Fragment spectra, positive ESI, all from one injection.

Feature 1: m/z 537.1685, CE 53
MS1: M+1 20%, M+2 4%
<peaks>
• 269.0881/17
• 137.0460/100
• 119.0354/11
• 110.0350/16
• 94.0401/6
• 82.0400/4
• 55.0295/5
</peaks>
The ion is C20H25N8O10+. Likely class: Purine nucleosides. RT = 7.4 min.
Candidates for C10H12N4O5 [2M+H]+, with the chance of each: Inosine, O=c1nc[nH]c2c1ncn2C1OC(CO)C(O)C1O 30%; other 70%

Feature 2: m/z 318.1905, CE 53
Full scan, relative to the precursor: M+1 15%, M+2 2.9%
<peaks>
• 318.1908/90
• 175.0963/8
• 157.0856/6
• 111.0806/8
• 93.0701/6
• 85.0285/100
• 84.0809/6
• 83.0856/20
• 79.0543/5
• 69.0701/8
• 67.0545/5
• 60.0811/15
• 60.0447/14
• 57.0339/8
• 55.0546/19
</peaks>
[M+H]+ of CAR 8:1;O2, C15H27NO6 (rule-based lipid annotation). RT = 7.4 min

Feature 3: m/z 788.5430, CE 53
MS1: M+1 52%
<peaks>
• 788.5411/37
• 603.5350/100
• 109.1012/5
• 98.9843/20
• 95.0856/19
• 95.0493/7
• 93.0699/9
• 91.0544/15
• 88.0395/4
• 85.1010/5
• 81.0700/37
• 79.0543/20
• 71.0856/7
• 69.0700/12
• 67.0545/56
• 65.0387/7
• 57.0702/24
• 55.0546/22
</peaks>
Fragments: 603.5350 C39H71O4+, 67.0545 C5H7+. Level 3: PS 36:2 | C42H78NO10P | [M+H]+. RT = 7.4 min

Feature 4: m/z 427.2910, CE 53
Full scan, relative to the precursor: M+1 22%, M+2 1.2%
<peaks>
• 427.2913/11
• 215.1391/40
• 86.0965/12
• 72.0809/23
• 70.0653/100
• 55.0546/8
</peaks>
Likely formula C21H38N4O5 ([M+H]+, ion C21H39N4O5+). Likely class: Polypeptides. RT = 7.5 min.
Candidates for C21H38N4O5 [M+H]+, with the chance of each: CC(C)CC(NC(=O)C(N)C(C)C)C(=O)N1CCCC1C(=O)NC(C(=O)O)C(C)C 15%; CCC(C)C(NC(=O)C(N)C(C)C)C(=O)N1CCCC1C(=O)NC(C(=O)O)C(C)C (in silico) 7%; other 78%

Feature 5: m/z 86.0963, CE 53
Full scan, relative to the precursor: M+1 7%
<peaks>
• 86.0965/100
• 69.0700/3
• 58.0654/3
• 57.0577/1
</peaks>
Main product ions: 69.0700 C5H9+, 58.0654 C3H8N+. The ion is C5H12N+. May be an in-source fragment. RT = 7.5 min

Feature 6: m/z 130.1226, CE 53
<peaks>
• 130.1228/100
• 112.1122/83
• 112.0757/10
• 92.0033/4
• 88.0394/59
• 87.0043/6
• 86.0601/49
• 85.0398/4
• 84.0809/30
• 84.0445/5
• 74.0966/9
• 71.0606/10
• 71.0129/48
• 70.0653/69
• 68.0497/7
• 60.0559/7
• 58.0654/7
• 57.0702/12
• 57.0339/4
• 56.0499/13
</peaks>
Likely formula C7H15NO ([M+H]+, ion C7H16NO+). RT = 7.5 min

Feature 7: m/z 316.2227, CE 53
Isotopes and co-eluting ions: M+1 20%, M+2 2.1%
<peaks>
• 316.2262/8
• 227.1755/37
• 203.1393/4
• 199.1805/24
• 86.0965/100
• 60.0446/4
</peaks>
Main product ions: 227.1755 C12H23N2O2+, 199.1805 C11H23N2O+, 86.0965 C5H12N+. Likely formula C15H29N3O4 ([M+H]+, ion C15H30N3O4+). Likely class: Polypeptides. RT = 7.5 min.
Candidates for C15H29N3O4 [M+H]+, with the chance of each: Ile-Ile-Ala, CCC(C)C(N)C(=O)NC(C(=O)NC(C)C(=O)O)C(C)CC 9%; Leu-Leu-Ala, CC(C)CC(N)C(=O)NC(CC(C)C)C(=O)NC(C)C(=O)O 6%; Ile-Leu-Ala, CCC(C)C(N)C(=O)NC(CC(C)C)C(=O)NC(C)C(=O)O 6%; Leu-Ile-Ala, CCC(C)C(NC(=O)C(N)CC(C)C)C(=O)NC(C)C(=O)O 5%; other 74%

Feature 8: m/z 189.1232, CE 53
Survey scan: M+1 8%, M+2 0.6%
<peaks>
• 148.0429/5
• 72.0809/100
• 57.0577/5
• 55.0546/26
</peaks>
Assigned ions: 72.0809 C4H10N+, 55.0546 C4H7+. Likely formula C8H16N2O3 ([M+H]+, ion C8H17N2O3+). RT = 7.6 min.
Candidates for C8H16N2O3 [M+H]+, with the chance of each: Val-L-Ala, CC(NC(=O)C(N)C(C)C)C(=O)O 37%; other 63%

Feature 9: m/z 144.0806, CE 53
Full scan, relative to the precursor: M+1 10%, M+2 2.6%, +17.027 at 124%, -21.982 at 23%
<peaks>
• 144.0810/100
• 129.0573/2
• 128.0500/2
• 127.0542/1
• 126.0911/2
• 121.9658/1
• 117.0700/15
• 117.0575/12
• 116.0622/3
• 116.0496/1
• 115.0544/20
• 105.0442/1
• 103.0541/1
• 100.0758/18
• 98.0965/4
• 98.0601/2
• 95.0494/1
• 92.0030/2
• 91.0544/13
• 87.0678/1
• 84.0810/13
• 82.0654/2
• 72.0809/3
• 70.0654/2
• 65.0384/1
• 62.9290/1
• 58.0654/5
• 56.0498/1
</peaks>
The ion is C10H10N+. RT = 7.6 min

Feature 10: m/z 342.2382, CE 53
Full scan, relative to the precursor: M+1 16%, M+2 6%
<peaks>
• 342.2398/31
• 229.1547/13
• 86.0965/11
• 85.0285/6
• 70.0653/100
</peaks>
C17H31N3O4, seen as [M+H]+. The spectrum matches diprotin A, C1CCC(C(=O)NC(C(=O)O)C(C)CC)N1C(=O)C(N)C(C)CC (MSI level 2). No standard was run, so an isomer is possible. (Carboxylic acids and derivatives). RT = 7.6 min

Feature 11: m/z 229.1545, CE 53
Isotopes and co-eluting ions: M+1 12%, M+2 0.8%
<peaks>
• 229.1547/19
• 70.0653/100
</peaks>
The ion is C11H21N2O3+. RT = 7.6 min

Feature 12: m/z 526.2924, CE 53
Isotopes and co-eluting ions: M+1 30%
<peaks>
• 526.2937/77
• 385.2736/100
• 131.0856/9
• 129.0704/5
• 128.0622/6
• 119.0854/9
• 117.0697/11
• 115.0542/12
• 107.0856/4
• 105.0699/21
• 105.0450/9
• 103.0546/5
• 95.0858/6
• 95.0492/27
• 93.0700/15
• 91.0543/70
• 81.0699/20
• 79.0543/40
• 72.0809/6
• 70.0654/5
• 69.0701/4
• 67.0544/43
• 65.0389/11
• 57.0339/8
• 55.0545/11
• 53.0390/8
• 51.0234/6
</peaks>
Fragment formulas: 385.2736 C25H37O3+, 105.0699 C8H9+, 95.0492 C6H7O+, 91.0543 C7H7+, 79.0543 C6H7+, 67.0544 C5H7+. Fragments are those of a lysophosphatidylethanolamine. Mass fits LPE 22:6, C27H44NO7P, as [M+H]+. RT = 7.6 min

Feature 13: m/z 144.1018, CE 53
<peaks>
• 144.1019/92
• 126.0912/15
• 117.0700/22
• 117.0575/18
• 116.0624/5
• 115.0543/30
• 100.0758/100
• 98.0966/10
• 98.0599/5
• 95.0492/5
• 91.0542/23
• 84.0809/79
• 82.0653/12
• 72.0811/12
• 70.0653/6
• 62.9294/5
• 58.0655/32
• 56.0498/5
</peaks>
Fragments: 100.0758 C5H10NO+, 91.0542 C7H7+, 84.0809 C5H10N+, 58.0655 C3H8N+. The ion is C7H14NO2+. RT = 7.6 min

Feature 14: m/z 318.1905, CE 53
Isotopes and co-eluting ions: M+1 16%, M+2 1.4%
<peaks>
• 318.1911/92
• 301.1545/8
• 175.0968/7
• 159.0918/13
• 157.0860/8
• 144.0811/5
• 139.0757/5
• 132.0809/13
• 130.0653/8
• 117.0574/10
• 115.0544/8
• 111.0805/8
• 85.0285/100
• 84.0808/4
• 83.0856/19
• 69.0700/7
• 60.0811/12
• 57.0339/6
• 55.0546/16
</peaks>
Assigned ions: 85.0285 C4H5O2+, 83.0856 C6H11+. Fragments are those of a acylcarnitine. Mass fits CAR 8:1;O2, C15H27NO6, as [M+H]+. RT = 7.7 min

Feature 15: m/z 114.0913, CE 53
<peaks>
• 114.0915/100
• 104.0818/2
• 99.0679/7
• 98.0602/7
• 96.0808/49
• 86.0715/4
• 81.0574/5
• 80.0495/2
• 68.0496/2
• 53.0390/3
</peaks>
Likely formula C6H11NO ([M+H]+, ion C6H12NO+). RT = 7.8 min

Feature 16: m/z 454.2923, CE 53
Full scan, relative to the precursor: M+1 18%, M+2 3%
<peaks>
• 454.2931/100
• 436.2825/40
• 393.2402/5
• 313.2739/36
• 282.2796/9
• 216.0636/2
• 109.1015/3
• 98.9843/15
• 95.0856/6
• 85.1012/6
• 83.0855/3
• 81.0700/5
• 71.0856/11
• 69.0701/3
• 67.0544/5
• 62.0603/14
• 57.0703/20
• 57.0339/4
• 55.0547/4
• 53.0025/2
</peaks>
Lipid: LPE 16:0 (C21H44NO7P, [M+H]+). RT = 7.8 min

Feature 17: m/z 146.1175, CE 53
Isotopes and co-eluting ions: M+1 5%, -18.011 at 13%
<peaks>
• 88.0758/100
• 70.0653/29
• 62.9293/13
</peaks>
The ion is C7H16NO2+. May be an in-source fragment. RT = 7.8 min

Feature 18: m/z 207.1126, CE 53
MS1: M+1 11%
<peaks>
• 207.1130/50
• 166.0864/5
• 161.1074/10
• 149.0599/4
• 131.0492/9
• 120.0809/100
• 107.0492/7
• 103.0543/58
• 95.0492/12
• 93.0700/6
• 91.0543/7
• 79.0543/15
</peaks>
Assigned ions: 120.0809 C8H10N+, 103.0543 C8H7+, 79.0543 C6H7+. Likely formula C11H14N2O2 ([M+H]+, ion C11H15N2O2+). Likely class: Carboxylic acids and derivatives. RT = 7.9 min.
Candidates for C11H14N2O2 [M+H]+, with the chance of each: CC(N)=NC(Cc1ccccc1)C(=O)O (in silico) 17%; other 83%

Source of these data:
Sample origin: Mus musculus
Acquired on: Thermo Q Exactive Orbitrap
This injection: dose: 3 µg per mouse; time: 4 h after injection; treatment: intracerebroventricular leptin; material: duodenum intestinal content; treatment group: Leptin; sample source: Intestinal content
Dataset: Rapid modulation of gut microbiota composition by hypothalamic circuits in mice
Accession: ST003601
